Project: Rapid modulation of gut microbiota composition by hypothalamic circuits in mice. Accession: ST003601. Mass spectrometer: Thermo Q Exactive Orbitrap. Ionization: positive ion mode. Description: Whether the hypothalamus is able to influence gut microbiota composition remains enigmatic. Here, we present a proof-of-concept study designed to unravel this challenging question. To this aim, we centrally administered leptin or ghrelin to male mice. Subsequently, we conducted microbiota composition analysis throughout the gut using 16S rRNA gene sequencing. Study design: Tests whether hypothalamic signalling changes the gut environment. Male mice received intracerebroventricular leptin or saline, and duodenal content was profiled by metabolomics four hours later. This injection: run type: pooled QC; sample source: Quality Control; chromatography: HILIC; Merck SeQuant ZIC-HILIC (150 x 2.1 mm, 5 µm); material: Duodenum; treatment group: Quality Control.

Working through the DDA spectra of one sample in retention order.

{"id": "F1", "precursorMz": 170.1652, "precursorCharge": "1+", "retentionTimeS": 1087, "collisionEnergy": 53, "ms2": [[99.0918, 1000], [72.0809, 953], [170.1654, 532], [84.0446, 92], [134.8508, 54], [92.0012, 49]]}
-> Composition C9H20N3+; not identified further. Confidence 1.00.
Fragment ions: 170.1654 = C9H20N3+ (precursor); 99.0918 = C5H11N2+ (loss of C4H9N); 72.0809 = C4H10N+ (loss of C5H10N2)

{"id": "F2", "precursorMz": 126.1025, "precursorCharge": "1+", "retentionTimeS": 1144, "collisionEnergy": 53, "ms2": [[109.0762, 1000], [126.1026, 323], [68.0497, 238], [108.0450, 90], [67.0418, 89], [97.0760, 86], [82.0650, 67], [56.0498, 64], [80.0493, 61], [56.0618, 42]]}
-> Neutral formula C6H11N3 ([M+H]+); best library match 1-Methylhistamine, SMILES Cn1cnc(CCN)c1.
Fragment ions: 126.1026 = C6H12N3+ (precursor); 109.0762 = C6H9N2+ (loss of NH3); 97.0760 = C5H9N2+ (loss of CH3N); 82.0650 = C5H8N+ (loss of CH4N2); 68.0497 = C4H6N+ (loss of C2H6N2); 56.0498 = C3H6N+ (loss of C3H6N2)

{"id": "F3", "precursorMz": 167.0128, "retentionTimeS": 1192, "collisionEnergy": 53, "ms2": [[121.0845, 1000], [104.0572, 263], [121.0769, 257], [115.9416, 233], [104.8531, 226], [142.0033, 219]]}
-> No confident match or formula.

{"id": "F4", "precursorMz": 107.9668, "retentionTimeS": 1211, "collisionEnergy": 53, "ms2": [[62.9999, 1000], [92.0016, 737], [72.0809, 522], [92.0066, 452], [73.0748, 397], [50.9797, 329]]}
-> No confident match or formula.

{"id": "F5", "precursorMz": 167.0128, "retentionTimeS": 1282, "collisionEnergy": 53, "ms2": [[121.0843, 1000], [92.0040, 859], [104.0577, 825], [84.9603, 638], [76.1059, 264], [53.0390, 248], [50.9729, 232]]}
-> No annotation.

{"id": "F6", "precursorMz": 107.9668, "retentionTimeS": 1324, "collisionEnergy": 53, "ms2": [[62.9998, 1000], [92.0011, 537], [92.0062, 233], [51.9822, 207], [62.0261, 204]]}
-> No annotation.

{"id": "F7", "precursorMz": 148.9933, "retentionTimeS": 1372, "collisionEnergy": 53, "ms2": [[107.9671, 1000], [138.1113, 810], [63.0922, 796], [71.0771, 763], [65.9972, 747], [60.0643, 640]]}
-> No confident match or formula.

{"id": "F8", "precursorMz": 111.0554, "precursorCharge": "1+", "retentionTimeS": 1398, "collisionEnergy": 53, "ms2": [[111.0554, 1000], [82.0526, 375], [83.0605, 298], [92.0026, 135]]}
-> C5H7N2O+; most likely C5H6N2O as [M+H]+. No structure assigned. Confidence 0.99.
Chance of each structure for C5H6N2O [M+H]+: Imidazole-4-acetaldehyde, O=CCc1c[nH]cn1: 0.38; 2-(1H-imidazol-2-yl)ethenol, OC=Cc1ncc[nH]1: 0.08; 1,2-dihydropyrazine-2-carbaldehyde, O=CC1C=NC=CN1: 0.05; not listed: 0.49
Fragment ions: 111.0554 = C5H7N2O+ (precursor); 83.0605 = C4H7N2+ (loss of CO)

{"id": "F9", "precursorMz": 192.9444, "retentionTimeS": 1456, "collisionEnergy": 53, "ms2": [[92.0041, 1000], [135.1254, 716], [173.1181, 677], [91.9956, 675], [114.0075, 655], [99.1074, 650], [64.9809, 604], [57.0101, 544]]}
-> Not annotated.

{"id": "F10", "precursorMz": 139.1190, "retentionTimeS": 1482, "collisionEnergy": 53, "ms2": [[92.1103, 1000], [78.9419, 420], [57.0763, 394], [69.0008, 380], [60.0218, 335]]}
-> Not annotated.

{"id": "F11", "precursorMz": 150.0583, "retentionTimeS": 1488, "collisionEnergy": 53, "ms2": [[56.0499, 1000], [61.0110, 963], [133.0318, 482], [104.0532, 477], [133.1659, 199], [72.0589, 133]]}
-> Unknown.

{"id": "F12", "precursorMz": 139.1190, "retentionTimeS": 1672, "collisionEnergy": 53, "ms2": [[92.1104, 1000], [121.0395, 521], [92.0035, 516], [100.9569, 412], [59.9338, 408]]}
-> Not annotated.

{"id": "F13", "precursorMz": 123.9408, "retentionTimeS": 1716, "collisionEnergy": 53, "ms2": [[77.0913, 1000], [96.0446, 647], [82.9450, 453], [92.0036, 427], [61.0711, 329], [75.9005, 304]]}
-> No annotation.

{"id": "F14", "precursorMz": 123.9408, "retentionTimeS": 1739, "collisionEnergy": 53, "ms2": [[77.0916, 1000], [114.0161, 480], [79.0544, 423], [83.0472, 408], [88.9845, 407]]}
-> No confident match or formula.

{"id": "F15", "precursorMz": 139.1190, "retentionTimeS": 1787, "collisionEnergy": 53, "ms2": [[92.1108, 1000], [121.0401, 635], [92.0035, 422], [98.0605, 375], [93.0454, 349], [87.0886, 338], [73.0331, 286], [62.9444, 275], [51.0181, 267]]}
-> Unassigned.

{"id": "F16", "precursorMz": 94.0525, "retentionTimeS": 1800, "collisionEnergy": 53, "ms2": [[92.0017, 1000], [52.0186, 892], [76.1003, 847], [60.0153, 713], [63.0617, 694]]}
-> No confident match or formula.

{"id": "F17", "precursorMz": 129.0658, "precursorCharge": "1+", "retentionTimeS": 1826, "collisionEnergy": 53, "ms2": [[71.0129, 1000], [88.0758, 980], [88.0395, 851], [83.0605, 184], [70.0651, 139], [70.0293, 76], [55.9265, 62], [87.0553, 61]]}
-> Composition C5H9N2O2+; not identified further. Confidence 1.00.
Fragment ions: 88.0395 = C3H6NO2+ (loss of C2H3N); 87.0553 = C3H7N2O+ (loss of C2H2O); 83.0605 = C4H7N2+ (loss of CH2O2); 71.0129 = C3H3O2+ (loss of C2H6N2); 70.0651 = C4H8N+ (loss of CHNO2); 70.0293 = C3H4NO+ (loss of C2H5NO)

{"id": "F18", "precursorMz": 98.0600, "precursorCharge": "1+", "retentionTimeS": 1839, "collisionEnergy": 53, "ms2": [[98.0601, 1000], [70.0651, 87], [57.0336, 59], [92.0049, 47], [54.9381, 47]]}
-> Composition C5H8NO+; not identified further. Confidence 1.00.
Fragment ions: 98.0601 = C5H8NO+ (precursor); 70.0651 = C4H8N+ (loss of CO); 57.0336 = C3H5O+ (loss of C2H3N)
